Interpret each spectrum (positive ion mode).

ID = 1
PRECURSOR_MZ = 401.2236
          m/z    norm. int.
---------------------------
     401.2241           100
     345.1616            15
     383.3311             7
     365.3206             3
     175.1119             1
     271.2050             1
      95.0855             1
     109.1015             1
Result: No annotation. Eluted at 30.6 min.

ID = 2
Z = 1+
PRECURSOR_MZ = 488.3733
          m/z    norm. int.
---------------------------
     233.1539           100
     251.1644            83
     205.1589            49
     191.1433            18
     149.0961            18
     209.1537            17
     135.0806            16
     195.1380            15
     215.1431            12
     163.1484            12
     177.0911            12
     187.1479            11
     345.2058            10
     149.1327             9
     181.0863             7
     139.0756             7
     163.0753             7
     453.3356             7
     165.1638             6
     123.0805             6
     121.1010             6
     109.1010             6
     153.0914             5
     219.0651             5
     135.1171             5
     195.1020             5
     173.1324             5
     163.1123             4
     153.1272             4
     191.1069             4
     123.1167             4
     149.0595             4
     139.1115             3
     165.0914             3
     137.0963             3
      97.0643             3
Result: Composition C30H50NO4+; not identified further. Eluted at 30.6 min.
Peaks: 109.1010: C8H13+; 121.1010: C9H13+; 123.0805: C8H11O+; 135.0806: C9H11O+; 135.1171: C10H15+; 139.0756: C8H11O2+; 149.0961: C10H13O+; 149.1327: C11H17+; 153.0914: C9H13O2+; 163.0753: C10H11O2+; 163.1123: C11H15O+; 163.1484: C12H19+; 165.1638: C12H21+; 173.1324: C13H17+; 177.0911: C11H13O2+; 181.0863: C10H13O3+; 187.1479: C14H19+; 191.1433: C13H19O+; 195.1020: C11H15O3+; 195.1380: C12H19O2+; 205.1589: C14H21O+; 209.1537: C13H21O2+; 215.1431: C15H19O+; 219.0651: C12H11O4+; 233.1539: C15H21O2+; 251.1644: C15H23O3+; 345.2058: C21H29O4+ (C9H21N lost); 453.3356: C30H45O3+ (H2O + NH3 lost)

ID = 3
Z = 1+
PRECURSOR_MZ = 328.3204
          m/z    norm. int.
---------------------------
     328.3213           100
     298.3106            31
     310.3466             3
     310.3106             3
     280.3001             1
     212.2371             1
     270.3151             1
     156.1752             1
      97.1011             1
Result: Likely formula C20H41NO2 ([M+H]+, ion C20H42NO2+). Eluted at 30.7 min.
Peaks: 280.3001: C19H38N+ (CH4O2 lost); 298.3106: C19H40NO+ (CH2O lost); 310.3106: C20H40NO+ (H2O lost); 328.3213: C20H42NO2+ (precursor)
Structure candidates for C20H41NO2 [M+H]+, most likely first: NAE 18:0, CCCCCCCCCCCCCCCCCC(=O)NCCO (0.24); N,N-Dimethylsphingosine, CCCCCCCCCCCCCC=CC(O)C(CO)N(C)C (0.03); other (0.73)

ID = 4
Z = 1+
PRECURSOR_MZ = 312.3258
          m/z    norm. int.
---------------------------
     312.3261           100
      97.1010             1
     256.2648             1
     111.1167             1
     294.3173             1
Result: Composition C20H42NO+; not identified further. Eluted at 31.6 min.
Peaks: 97.1010: C7H13+; 111.1167: C8H15+; 312.3261: C20H42NO+ (precursor)

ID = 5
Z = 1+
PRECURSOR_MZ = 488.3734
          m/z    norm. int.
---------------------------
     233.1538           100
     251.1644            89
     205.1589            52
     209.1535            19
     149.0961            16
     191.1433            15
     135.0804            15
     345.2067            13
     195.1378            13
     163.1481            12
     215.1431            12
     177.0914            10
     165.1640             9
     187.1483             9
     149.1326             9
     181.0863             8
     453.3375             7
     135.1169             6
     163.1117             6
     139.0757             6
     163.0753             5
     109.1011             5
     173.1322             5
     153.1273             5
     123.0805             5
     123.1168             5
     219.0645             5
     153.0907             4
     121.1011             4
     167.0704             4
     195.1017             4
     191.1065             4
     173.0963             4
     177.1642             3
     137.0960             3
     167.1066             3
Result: Composition C30H50NO4+; not identified further. Eluted at 31.7 min.
Peaks: 109.1011: C8H13+; 121.1011: C9H13+; 123.0805: C8H11O+; 123.1168: C9H15+; 135.0804: C9H11O+; 135.1169: C10H15+; 139.0757: C8H11O2+; 149.0961: C10H13O+; 149.1326: C11H17+; 153.0907: C9H13O2+; 153.1273: C10H17O+; 163.0753: C10H11O2+; 163.1117: C11H15O+; 163.1481: C12H19+; 165.1640: C12H21+; 173.1322: C13H17+; 177.0914: C11H13O2+; 181.0863: C10H13O3+; 187.1483: C14H19+; 191.1433: C13H19O+; 195.1378: C12H19O2+; 205.1589: C14H21O+; 209.1535: C13H21O2+; 215.1431: C15H19O+; 219.0645: C12H11O4+; 233.1538: C15H21O2+; 251.1644: C15H23O3+; 345.2067: C21H29O4+ (C9H21N lost); 453.3375: C30H45O3+ (H2O + NH3 lost)

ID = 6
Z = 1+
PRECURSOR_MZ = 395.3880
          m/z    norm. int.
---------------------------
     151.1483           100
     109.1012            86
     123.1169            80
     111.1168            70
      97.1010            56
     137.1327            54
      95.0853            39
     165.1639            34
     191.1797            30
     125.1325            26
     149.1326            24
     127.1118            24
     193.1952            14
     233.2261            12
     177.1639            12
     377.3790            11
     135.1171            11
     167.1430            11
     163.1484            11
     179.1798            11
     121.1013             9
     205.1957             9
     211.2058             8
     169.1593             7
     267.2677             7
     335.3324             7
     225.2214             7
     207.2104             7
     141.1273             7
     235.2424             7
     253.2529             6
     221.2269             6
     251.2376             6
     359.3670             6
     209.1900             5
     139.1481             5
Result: Likely formula C26H50O2 ([M+H]+, ion C26H51O2+). Eluted at 32.1 min.
Peaks: 95.0853: C7H11+; 97.1010: C7H13+; 109.1012: C8H13+; 111.1168: C8H15+; 121.1013: C9H13+; 123.1169: C9H15+; 125.1325: C9H17+; 127.1118: C8H15O+; 135.1171: C10H15+; 137.1327: C10H17+; 139.1481: C10H19+; 141.1273: C9H17O+; 149.1326: C11H17+; 151.1483: C11H19+; 163.1484: C12H19+; 165.1639: C12H21+; 167.1430: C11H19O+; 169.1593: C11H21O+; 177.1639: C13H21+; 179.1798: C13H23+; 191.1797: C14H23+; 193.1952: C14H25+; 205.1957: C15H25+ (C11H26O2 lost); 207.2104: C15H27+ (C11H24O2 lost); 209.1900: C14H25O+ (C12H26O lost); 211.2058: C14H27O+ (C12H24O lost); 221.2269: C16H29+ (C10H22O2 lost); 225.2214: C15H29O+ (C11H22O lost); 235.2424: C17H31+ (C9H20O2 lost); 251.2376: C17H31O+ (C9H20O lost); 253.2529: C17H33O+ (C9H18O lost); 267.2677: C18H35O+ (C8H16O lost); 335.3324: C23H43O+ (C3H8O lost); 359.3670: C26H47+ (2 H2O lost); 377.3790: C26H49O+ (H2O lost)

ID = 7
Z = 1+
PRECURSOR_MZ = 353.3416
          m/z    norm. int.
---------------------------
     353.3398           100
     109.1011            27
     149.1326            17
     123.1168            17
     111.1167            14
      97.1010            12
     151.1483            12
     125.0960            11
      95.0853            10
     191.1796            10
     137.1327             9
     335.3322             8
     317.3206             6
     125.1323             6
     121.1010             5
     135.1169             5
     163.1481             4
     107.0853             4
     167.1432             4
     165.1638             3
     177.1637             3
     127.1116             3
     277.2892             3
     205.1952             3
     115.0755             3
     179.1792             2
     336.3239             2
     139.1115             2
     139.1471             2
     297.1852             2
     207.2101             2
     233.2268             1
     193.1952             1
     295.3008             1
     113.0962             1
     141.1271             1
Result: Likely formula C23H44O2 ([M+H]+, ion C23H45O2+). Eluted at 32.1 min.
Peaks: 95.0853: C7H11+; 97.1010: C7H13+; 107.0853: C8H11+; 109.1011: C8H13+; 111.1167: C8H15+; 113.0962: C7H13O+; 115.0755: C6H11O2+; 121.1010: C9H13+; 123.1168: C9H15+; 125.0960: C8H13O+; 125.1323: C9H17+; 127.1116: C8H15O+; 135.1169: C10H15+; 137.1327: C10H17+; 139.1115: C9H15O+; 141.1271: C9H17O+; 149.1326: C11H17+; 151.1483: C11H19+; 163.1481: C12H19+ (C11H26O2 lost); 165.1638: C12H21+ (C11H24O2 lost); 167.1432: C11H19O+ (C12H26O lost); 177.1637: C13H21+ (C10H24O2 lost); 179.1792: C13H23+ (C10H22O2 lost); 191.1796: C14H23+ (C9H22O2 lost); 193.1952: C14H25+ (C9H20O2 lost); 207.2101: C15H27+ (C8H18O2 lost); 277.2892: C20H37+ (C3H8O2 lost); 295.3008: C20H39O+ (C3H6O lost); 317.3206: C23H41+ (2 H2O lost); 335.3322: C23H43O+ (H2O lost); 353.3398: C23H45O2+ (precursor)

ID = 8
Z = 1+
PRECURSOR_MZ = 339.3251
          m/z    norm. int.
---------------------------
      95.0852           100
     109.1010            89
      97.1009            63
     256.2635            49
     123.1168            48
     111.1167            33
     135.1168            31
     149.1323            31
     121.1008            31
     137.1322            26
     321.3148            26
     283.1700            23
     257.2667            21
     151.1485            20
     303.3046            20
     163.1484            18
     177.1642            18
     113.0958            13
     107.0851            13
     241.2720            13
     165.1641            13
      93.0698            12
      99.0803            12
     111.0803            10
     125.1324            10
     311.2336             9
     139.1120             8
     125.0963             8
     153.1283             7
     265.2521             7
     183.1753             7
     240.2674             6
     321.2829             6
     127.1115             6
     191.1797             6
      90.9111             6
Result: Likely formula C22H42O2 ([M+H]+, ion C22H43O2+). Eluted at 32.2 min.
Peaks: 93.0698: C7H9+; 95.0852: C7H11+; 97.1009: C7H13+; 99.0803: C6H11O+; 107.0851: C8H11+; 109.1010: C8H13+; 111.0803: C7H11O+; 111.1167: C8H15+; 113.0958: C7H13O+; 121.1008: C9H13+; 123.1168: C9H15+; 125.0963: C8H13O+; 125.1324: C9H17+; 127.1115: C8H15O+; 135.1168: C10H15+; 137.1322: C10H17+; 139.1120: C9H15O+; 149.1323: C11H17+ (C11H26O2 lost); 151.1485: C11H19+ (C11H24O2 lost); 153.1283: C10H17O+ (C12H26O lost); 163.1484: C12H19+ (C10H24O2 lost); 165.1641: C12H21+ (C10H22O2 lost); 177.1642: C13H21+ (C9H22O2 lost); 183.1753: C12H23O+ (C10H20O lost); 265.2521: C18H33O+ (C4H10O lost); 303.3046: C22H39+ (2 H2O lost); 321.3148: C22H41O+ (H2O lost)

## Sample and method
Sample origin: Homo sapiens
Acquired on: LTQ Orbitrap Velos
Time: 36 h
Extract: MPLEx chloroform phase (lipids)
Material: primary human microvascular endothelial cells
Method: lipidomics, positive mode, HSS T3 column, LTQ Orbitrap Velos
Treatment: icMERS-CoV infection
Data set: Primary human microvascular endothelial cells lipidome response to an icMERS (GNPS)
Keywords: omics, lipidomics, MERS-CoV
Repository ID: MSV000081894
